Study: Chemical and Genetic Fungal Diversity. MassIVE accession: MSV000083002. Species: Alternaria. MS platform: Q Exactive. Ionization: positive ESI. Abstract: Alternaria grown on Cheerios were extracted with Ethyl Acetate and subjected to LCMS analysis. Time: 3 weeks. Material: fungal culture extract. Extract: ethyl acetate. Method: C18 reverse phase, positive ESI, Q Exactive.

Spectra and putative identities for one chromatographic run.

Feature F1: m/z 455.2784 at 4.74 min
strong (>30%): 69.0698 [C5H9+] 71.0490 [C4H7O+] 97.0646 [C6H9O+] 111.0801 [C7H11O+] 437.2688 [C28H37O4+ (H2O lost)] 455.2801 [C28H39O5+ precursor]
medium (5-30%): 83.0853 [C6H11+] 109.0645 [C7H9O+] 173.0956 [C12H13O+] 175.1113 [C12H15O+] 297.1480 [C19H21O3+] 299.1633 [C19H23O3+] 367.1891 [C23H27O4+ (C5H12O lost)] 438.2726
ID: Ion formula C28H39O5+; adduct and structure open. Confidence 0.99.

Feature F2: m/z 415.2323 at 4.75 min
strong (>30%): 58.0653 [C3H8N+] 312.1697 [C18H22N3O2+]
medium (5-30%): 86.0962 [C5H12N+] 132.0804 [C9H10N+] 171.1487 [C9H19N2O+] 189.1019 [C11H13N2O+] 199.1437 [C10H19N2O2+] 217.0970 [C12H13N2O2+] 238.1541 [C12H20N3O2+] 256.1802 [C16H22N3+] 302.1490 [C16H20N3O3+] 313.1729 330.1802 [C18H24N3O3+ (C4H7NO lost)] 358.2113 [C20H28N3O3+ (C2H3NO lost)]
ID: Tentative: Tentoxin (C22H30N4O4, [M+H]+), CC(C)CC1NC(=O)C(C)N(C)C(=O)CNC(=O)C(=Cc2ccccc2)N(C)C1=O, or a close isomer.

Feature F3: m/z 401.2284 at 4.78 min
strong (>30%): 247.1661 [C14H24NaO2+] 401.2285 [C22H34NaO5+ precursor]
medium (5-30%): 177.0517 [C8H10NaO3+] 248.1695
ID: C22H34NaO5+; most likely C22H34O5 as [M+Na]+. No structure assigned. Likely class: Prenol lipids. Confidence 1.00.
Ranked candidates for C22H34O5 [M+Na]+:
Tricycloalternarene 7b, COC1CCC2=C(CC3C(C(C)CCC(O)C(C)(C)O)=CCC3(C)O2)C1=O: 0.09
Tricycloalternarene 7a, COC1CCC(=O)C2=C1OC1(C)CC=C(C(C)CCC(O)C(C)(C)O)C1C2: 0.07
other: 0.84

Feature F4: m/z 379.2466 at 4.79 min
strong (>30%): 95.0489 [C6H7O+] 109.1009 [C8H13+] 119.0852 [C9H11+] 121.1009 [C9H13+] 123.0437 [C7H7O2+] 155.0698 [C8H11O3+] 187.1477 [C14H19+] 189.1633 [C14H21+] 311.1995 [C21H27O2+ (CH8O3 lost)] 343.2256 [C22H31O3+ (2 H2O lost)] 361.2364 [C22H33O4+ (H2O lost)]
medium (5-30%): 145.1008 [C11H13+] 147.1164 [C11H15+] 235.1320 [C14H19O3+]
ID: Ion formula C22H35O5+; adduct and structure open. Likely class: Prenol lipids. Confidence 1.00.

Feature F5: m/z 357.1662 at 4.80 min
strong (>30%): 177.0518 [C8H10NaO3+] 203.1038 [C11H16NaO2+] 357.1661 [C19H26NaO5+ precursor]
weak (<5%): 178.0552 204.1072
ID: C19H26NaO5+; most likely C19H26O5 as [M+Na]+. No structure assigned. Confidence 0.92.

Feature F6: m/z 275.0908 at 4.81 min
strong (>30%): 257.0801 [C15H13O4+ (H2O lost)]
medium (5-30%): 201.0905 [C13H13O2+ (C2H2O3 lost)] 211.0749 [C14H11O2+ (CH2O2 + H2O lost)] 229.0852 [C14H13O3+ (CH2O2 lost)] 239.0696 [C15H11O3+ (2 H2O lost)] 258.0836 275.0899 [C15H15O5+ precursor]
ID: C15H15O5+; most likely C15H14O5 as [M+H]+. No structure assigned. Likely class: Benzopyrans. Confidence 0.97.
Ranked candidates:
Altenuene, COc1cc(O)c2c(c1)C1=CC(O)C(O)CC1(C)OC2=O as [M+H-H2O]+: 0.06
(R)Semivioxanthin, COc1cc(O)c2c(O)c3c(cc2c1)CC(C)OC3=O as [M+H]+: 0.05
COc1cc(O)c2c(c1)C1=CC(=O)CCC1(C)OC2=O as [M+H]+ (in silico): 0.03
other: 0.86

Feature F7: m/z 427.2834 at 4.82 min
strong (>30%): 409.2724 [C27H37O3+ (H2O lost)] 427.2808 [C27H39O4+ precursor]
medium (5-30%): 85.0646 [C5H9O+] 121.0644 [C8H9O+] 123.0801 [C8H11O+] 137.0958 [C9H13O+] 165.0906 [C10H13O2+] 179.1061 [C11H15O2+] 229.1581 [C16H21O+] 267.1736 [C19H23O+] 313.2151 [C21H29O2+] 387.1873 391.2621 [C27H35O2+ (2 H2O lost)] 410.2759
ID: Ion formula C27H39O4+; adduct and structure open. Confidence 1.00.

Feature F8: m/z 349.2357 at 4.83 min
strong (>30%): 81.0697 [C6H9+] 95.0489 [C6H7O+] 95.0853 [C7H11+] 109.1009 [C8H13+] 123.0437 [C7H7O2+] 141.0543 [C7H9O3+] 209.1895 [C14H25O+] 221.1164 [C13H17O3+] 313.2153 [C21H29O2+ (2 H2O lost)] 331.2256 [C21H31O3+ (H2O lost)] 349.2362 [C21H33O4+ precursor]
medium (5-30%): 85.0646 [C5H9O+] 185.0957 [C13H13O+] 203.1061 [C13H15O2+]
ID: C21H33O4+; most likely C21H32O4 as [M+H]+. No structure assigned. Likely class: Prenol lipids. Confidence 0.81.

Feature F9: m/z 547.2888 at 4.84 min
strong (>30%): 85.0646 [C5H9O+] 123.0801 [C8H11O+] 283.1686 [C19H23O2+] 337.2151 [C23H29O2+] 407.2566 [C27H35O3+] 425.2673 [C27H37O4+] 547.2883 [C30H43O9+ precursor]
medium (5-30%): 113.0594 [C6H9O2+] 311.1996 [C21H27O2+] 313.2152 [C21H29O2+] 335.1994 [C23H27O2+] 389.2463 [C27H33O2+] 426.2707 511.2677 [C30H39O7+ (2 H2O lost)]
ID: Ion formula probably C30H43O9+. Confidence 0.59.

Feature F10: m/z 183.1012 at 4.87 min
strong (>30%): 141.0542 [C7H9O3+ (C3H6 lost)] 183.1011 [C10H15O3+ precursor]
medium (5-30%): 123.0437 [C7H7O2+ (C3H8O lost)] 125.0594 [C7H9O2+ (C3H6O lost)] 139.0750 [C8H11O2+ (C2H4O lost)] 165.0906 [C10H13O2+ (H2O lost)] 167.0698
weak (<5%): 142.0581
ID: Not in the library, but it fragments like 2-Methyl-5-(prop-1-en-2-yl)cyclohex-3-enone (C=C(C)C1C=CC(C)C(=O)C1) offset by +31.9898 = +O2. Ion C10H15O3+, neutral C10H14O3. Suggests two more oxygens. The scaffold is a hypothesis.

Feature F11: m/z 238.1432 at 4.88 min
strong (>30%): 198.1119 [C10H16NO3+ (C3H4 lost)]
medium (5-30%): 153.0905 [C9H13O2+ (C4H7NO lost)] 178.1221 [C11H16NO+ (C2H4O2 lost)] 181.0853 [C10H13O3+ (C3H7N lost)] 238.1430 [C13H20NO3+ precursor]
weak (<5%): 125.0229 [C6H5O3+]
ID: Ion formula C13H20NO3+; adduct and structure open. Confidence 1.00.

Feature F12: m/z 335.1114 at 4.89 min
strong (>30%): 257.0800 [C15H13O4+ (C2H6O3 lost)]
medium (5-30%): 215.0696 [C13H11O3+] 229.0853 [C14H13O3+] 238.9706 239.0694 [C15H11O3+ (C2H8O4 lost)] 258.0835 270.0415 271.0443 275.0906 [C15H15O5+ (C2H4O2 lost)] 288.0519 289.0545 293.0572 293.9925 294.0601
ID: C17H19O7+; most likely C17H18O7 as [M+H]+. No structure assigned. Confidence 0.93.

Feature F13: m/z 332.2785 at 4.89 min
strong (>30%): 250.2522 [C17H32N+ (CH6O4 lost)] 268.2627 [C17H34NO+ (CH2O2 + H2O lost)] 296.2574 [C18H34NO2+ (2 H2O lost)] 314.2679 [C18H36NO3+ (H2O lost)]
medium (5-30%): 69.0698 [C5H9+] 74.0235 [C2H4NO2+] 81.0696 [C6H9+] 95.0853 [C7H11+] 109.1009 [C8H13+] 121.1008 [C9H13+] 135.1165 [C10H15+] 251.2565 314.0472 315.2711
ID: C18H38NO4+; most likely C18H37NO4 as [M+H]+. No structure assigned. Likely class: Fatty Acyls. Confidence 1.00.
Ranked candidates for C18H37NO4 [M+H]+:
Simplifungin, CCCCCCC(O)CCCCCCCCC(O)C(N)C(=O)O: 0.10
CCCCCCCCCCCCCC(O)CC(O)C(N)C(=O)O (in silico): 0.03
other: 0.87

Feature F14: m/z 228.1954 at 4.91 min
strong (>30%): 81.0697 [C6H9+] 83.0853 [C6H11+] 95.0853 [C7H11+] 97.1010 [C7H13+] 109.1009 [C8H13+] 175.1477 [C13H19+ (2 H2O + NH3 lost)] 193.1583 [C13H21O+ (H2O + NH3 lost)]
medium (5-30%): 55.0544 [C4H7+] 67.0542 [C5H7+] 69.0698 [C5H9+] 111.0802 [C7H11O+] 119.0853 [C9H11+] 133.1009 [C10H13+ (C3H13NO2 lost)] 228.1956 [C13H26NO2+ precursor]
ID: Ion formula C13H26NO2+; adduct and structure open. Likely class: Fatty Acyls. Confidence 1.00.

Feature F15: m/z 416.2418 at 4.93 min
strong (>30%): 84.0442 [C4H6NO+] 102.0547 [C4H8NO2+] 152.0338 [C7H6NO3+] 166.0858 [C9H12NO2+] 170.0443 [C7H8NO4+] 173.1320 [C13H17+] 188.0549 [C7H10NO5+] 201.1632 [C15H21+] 210.1120 [C11H16NO3+] 229.1944 [C17H25+] 370.2366 [C23H32NO3+ (CH2O2 lost)] 380.2205 [C24H30NO3+ (2 H2O lost)] 398.2307 [C24H32NO4+ (H2O lost)] 416.2422 [C24H34NO5+ precursor]
ID: C24H34NO5+; most likely C24H33NO5 as [M+H]+. No structure assigned. Confidence 0.99.

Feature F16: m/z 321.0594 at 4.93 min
strong (>30%): 231.0646 [C13H11O4+ (C2H2O4 lost)] 277.0699 [C14H13O6+ (CO2 lost)] 303.0496 [C15H11O7+ (H2O lost)] 321.0595 [C15H13O8+ precursor]
medium (5-30%): 137.0594 [C8H9O2+] 175.0750 [C11H11O2+] 203.0698 [C12H11O3+] 204.0775 229.0490 [C13H9O4+ (C2H4O4 lost)] 232.0679 233.0804 [C13H13O4+ (C2O4 lost)] 257.0441 [C14H9O5+ (CH2O2 + H2O lost)] 275.0549 [C14H11O6+ (CH2O2 lost)] 280.0490
ID: Ion formula C15H13O8+; adduct and structure open. Confidence 1.00.

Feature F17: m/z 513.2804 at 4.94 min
strong (>30%): 513.2808 [C28H42NaO7+ precursor]
medium (5-30%): 198.1120 387.2131 [C21H32NaO5+] 455.2388 [C25H36NaO6+ (C3H6O lost)] 481.2547 [C27H38NaO6+ (CH4O lost)]
weak (<5%): 95.0854 [C7H11+] 153.0906 [C9H13O2+] 165.0882 [C8H14NaO2+] 199.1156 369.2020 [C21H30NaO4+] 388.2168 456.2429 482.2574 495.2700 [C28H40NaO6+ (H2O lost)]
ID: C28H42NaO7+; most likely C28H42O7 as [M+Na]+. No structure assigned. Confidence 0.95.

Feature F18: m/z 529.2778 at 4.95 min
strong (>30%): 157.1008 [C12H13+] 265.1581 [C19H21O+] 293.1888 [C21H25O+] 407.2567 [C27H35O3+] 511.2664 [C30H39O7+ (H2O lost)]
medium (5-30%): 67.0542 [C5H7+] 85.0645 [C5H9O+] 95.0853 [C7H11+] 113.0594 [C6H9O2+] 123.0800 [C8H11O+] 159.1164 [C12H15+] 295.2046 [C21H27O+] 389.2455 [C27H33O2+] 487.3016
ID: Ion formula C30H41O8+; adduct and structure open. Confidence 0.97.

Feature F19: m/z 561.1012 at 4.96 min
strong (>30%): 341.0280 [C17H9O8+] 482.0609 [C27H14O9+•] 497.0853 [C28H17O9+ (CH2O2 + H2O lost)] 525.0798 [C29H17O10+ (2 H2O lost)] 543.0916 [C29H19O11+ (H2O lost)]
medium (5-30%): 163.0723 203.0698 [C12H11O3+] 465.0581 483.0681 [C27H15O9+ (C2H6O3 lost)] 498.0885 500.0698 501.0796 [C27H17O10+ (C2H4O2 lost)] 515.0961 [C28H19O10+ (CH2O2 lost)] 561.1078 [C29H21O12+ precursor]
ID: C29H21O12+; most likely C29H20O12 as [M+H]+. No structure assigned. Confidence 0.93.

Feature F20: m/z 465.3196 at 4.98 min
strong (>30%): 85.0646 [C5H9O+] 113.0593 [C6H9O2+] 143.1063 [C8H15O2+] 251.1789 [C19H23+] 269.1892 281.2256 287.1992 [C19H27O2+] 299.2354 [C21H31O+] 393.2774 [C27H37O2+ (H8O4 lost)] 411.2880 [C27H39O3+ (3 H2O lost)] 429.2984 [C27H41O4+ (2 H2O lost)] 447.3101 [C27H43O5+ (H2O lost)] 465.3194 [C27H45O6+ precursor]
medium (5-30%): 446.2961
ID: Ion formula C27H45O6+; adduct and structure open. Confidence 0.99.

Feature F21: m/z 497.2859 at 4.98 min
strong (>30%): 497.2874 [C28H42NaO6+ precursor]
medium (5-30%): 427.2076 [C23H32NaO6+ (C5H10 lost)]
weak (<5%): 156.1015 203.0523 [C6H12NaO6+] 265.1905 301.0853 428.2112 439.2445 [C25H36NaO5+ (C3H6O lost)] 456.1802 479.2837
ID: C28H42NaO6+; most likely C28H42O6 as [M+Na]+. No structure assigned. Confidence 0.93.

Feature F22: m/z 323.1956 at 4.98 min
strong (>30%): 156.1014 [C8H14NO2+] 287.1745 [C17H23N2O2+ (2 H2O lost)] 323.1952 [C17H27N2O4+ precursor]
medium (5-30%): 138.0909 [C8H12NO+] 150.0908 [C9H12NO+] 168.1013 [C9H14NO2+] 305.1848 [C17H25N2O3+ (H2O lost)]
weak (<5%): 157.1050 288.1779
ID: Ion formula probably C17H27N2O4+. Confidence 0.82.

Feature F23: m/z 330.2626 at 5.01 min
strong (>30%): 266.2471 [C17H32NO+ (CH2O2 + H2O lost)] 284.2575 [C17H34NO2+ (CH2O2 lost)] 330.2624 [C18H36NO4+ precursor]
medium (5-30%): 74.0234 [C2H4NO2+] 81.0696 [C6H9+] 85.1009 [C6H13+] 95.0853 [C7H11+] 113.0957 [C7H13O+] 121.1008 [C9H13+] 267.2511 271.0589 285.2607 288.0858 312.2522 [C18H34NO3+ (H2O lost)]
ID: C18H36NO4+; most likely C18H35NO4 as [M+H]+. No structure assigned. Confidence 0.97.
Ranked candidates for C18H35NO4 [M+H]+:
2-aminooctadecanedioic acid, NC(CCCCCCCCCCCCCCCC(=O)O)C(=O)O: 0.19
other: 0.81

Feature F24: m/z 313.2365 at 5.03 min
strong (>30%): 71.0854 [C5H11+] 99.0802 [C6H11O+] 141.1270 [C9H17O+] 169.1218 [C10H17O2+] 277.2154 [C18H29O2+ (2 H2O lost)] 295.2263 [C18H31O3+ (H2O lost)]
medium (5-30%): 67.0542 [C5H7+] 81.0697 [C6H9+] 93.0695 [C7H9+] 95.0853 [C7H11+] 107.0852 [C8H11+] 109.1010 [C8H13+] 135.1165 [C10H15+] 163.1113 [C11H15O+]
ID: Ion formula C18H33O4+; adduct and structure open. Confidence 1.00.

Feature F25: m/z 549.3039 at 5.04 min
strong (>30%): 85.0645 [C5H9O+] 113.0593 [C6H9O2+] 285.1840 [C19H25O2+] 315.2307 [C21H31O2+] 391.2617 [C27H35O2+] 409.2722 [C27H37O3+] 427.2826 [C27H39O4+] 549.3039 [C30H45O9+ precursor]
medium (5-30%): 107.0852 [C8H11+] 123.0801 [C8H11O+] 297.2199 [C21H29O+] 337.2149 [C23H29O2+] 339.2304 [C23H31O2+] 531.0908
ID: Ion formula probably C30H45O9+. Confidence 0.81.

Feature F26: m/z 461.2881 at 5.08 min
strong (>30%): 85.0646 [C5H9O+] 407.2564 [C27H35O3+ (3 H2O lost)] 425.2668 [C27H37O4+ (2 H2O lost)] 443.2772 [C27H39O5+ (H2O lost)] 461.2888 [C27H41O6+ precursor]
medium (5-30%): 113.0594 [C6H9O2+] 257.0802 265.1580 283.1687 [C19H23O2+] 311.1996 [C21H27O2+] 385.2357 [C24H33O4+ (C3H8O2 lost)] 389.2462 [C27H33O2+ (H8O4 lost)] 424.2550 426.2706
ID: Ion formula C27H41O6+; adduct and structure open. Confidence 1.00.

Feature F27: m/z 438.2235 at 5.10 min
strong (>30%): 438.2234 [C24H33NNaO5+ precursor]
medium (5-30%): 210.0367 [C7H9NNaO5+] 394.1974 [C22H29NNaO4+ (C2H4O lost)]
weak (<5%): 81.0697 [C6H9+] 95.0853 [C7H11+] 111.0801 [C7H11O+] 265.1581 [C19H21O+] 281.1534 [C19H21O2+] 395.2011 419.1706
ID: C24H33NNaO5+; most likely C24H33NO5 as [M+Na]+. No structure assigned. Confidence 0.92.

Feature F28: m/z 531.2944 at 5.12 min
strong (>30%): 85.0646 [C5H9O+] 113.0594 [C6H9O2+] 123.0801 [C8H11O+] 267.1736 [C19H23O+] 297.2203 [C21H29O+] 409.2723 [C27H37O3+] 455.2413 [C27H35O6+ (C3H8O2 lost)] 513.2832 [C30H41O7+ (H2O lost)] 531.2929 [C30H43O8+ precursor]
medium (5-30%): 95.0489 [C6H7O+] 97.0646 [C6H9O+] 121.0645 [C8H9O+] 351.2307 [C24H31O2+] 391.2618 [C27H35O2+]
ID: Ion formula C30H43O8+; adduct and structure open. Confidence 0.98.

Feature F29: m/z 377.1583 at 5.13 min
strong (>30%): 205.0491 [C11H9O4+] 223.0596 [C11H11O5+] 377.1568 [C20H25O7+ precursor]
medium (5-30%): 107.0853 [C8H11+] 133.1009 [C10H13+] 135.0802 [C9H11O+] 145.1006 [C11H13+] 177.0879 191.1064 [C12H15O2+] 197.0440 [C9H9O5+] 207.0988 299.1270 [C18H19O4+ (C2H6O3 lost)] 317.1373 [C18H21O5+ (C2H4O2 lost)] 336.0008
ID: Ion formula C20H25O7+; adduct and structure open. Confidence 0.96.

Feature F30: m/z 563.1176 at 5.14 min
strong (>30%): 243.0647 [C14H11O4+] 527.0958 [C29H19O10+ (2 H2O lost)] 545.1055 [C29H21O11+ (H2O lost)]
medium (5-30%): 270.0515 [C15H10O5+•] 271.0594 [C15H11O5+] 453.0964 [C27H17O7+] 455.1114 [C27H19O7+] 471.1054 [C27H19O8+ (C2H4O4 lost)] 481.0905 [C28H17O8+ (CH6O4 lost)] 483.1058 [C28H19O8+ (CH4O4 lost)] 499.1016 [C28H19O9+ (CH2O2 + H2O lost)] 501.1161 [C28H21O9+ (CH2O3 lost)] 509.0851 [C29H17O9+ (3 H2O lost)] 528.0997
ID: C29H23O12+; most likely C29H22O12 as [M+H]+. No structure assigned. Confidence 0.95.

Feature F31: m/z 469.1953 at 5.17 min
strong (>30%): 296.0908 [C17H14NO4+] 451.1852 [C25H27N2O6+ (H2O lost)]
medium (5-30%): 272.0911 [C15H14NO4+] 297.0943 338.1012 [C19H16NO5+] 406.1637 [C24H24NO5+ (CH5NO2 lost)] 452.1887 469.1957 [C25H29N2O7+ precursor]
weak (<5%): 180.1013 [C10H14NO2+]
ID: C25H29N2O7+; most likely C25H28N2O7 as [M+H]+. No structure assigned. Confidence 0.90.

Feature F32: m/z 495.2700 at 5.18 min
strong (>30%): 495.2700 [C28H40NaO6+ precursor]
medium (5-30%): 425.1923 [C23H30NaO6+ (C5H10 lost)] 437.2285 [C25H34NaO5+ (C3H6O lost)]
weak (<5%): 184.0965 241.0832 [C13H14NaO3+] 243.0643 [C14H11O4+] 426.1960 438.2320
ID: C28H40NaO6+; most likely C28H40O6 as [M+Na]+. No structure assigned. Confidence 0.96.

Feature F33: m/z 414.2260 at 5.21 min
strong (>30%): 105.0697 [C8H9+] 121.0645 [C8H9O+] 161.1321 [C12H17+] 162.0546 [C9H8NO2+] 164.0701 [C9H10NO2+] 190.0859 [C11H12NO2+] 208.0964 [C11H14NO3+] 282.1845 [C19H24NO+] 296.2001 [C20H26NO+] 324.1949 [C21H26NO2+ (C3H6O3 lost)]
medium (5-30%): 118.0860 [C5H12NO2+] 148.0753 [C9H10NO+] 271.2050 [C19H27O+] 352.1897 [C22H26NO3+ (C2H6O2 lost)]
ID: C24H32NO5+; most likely C24H31NO5 as [M+H]+. No structure assigned. Confidence 0.79.
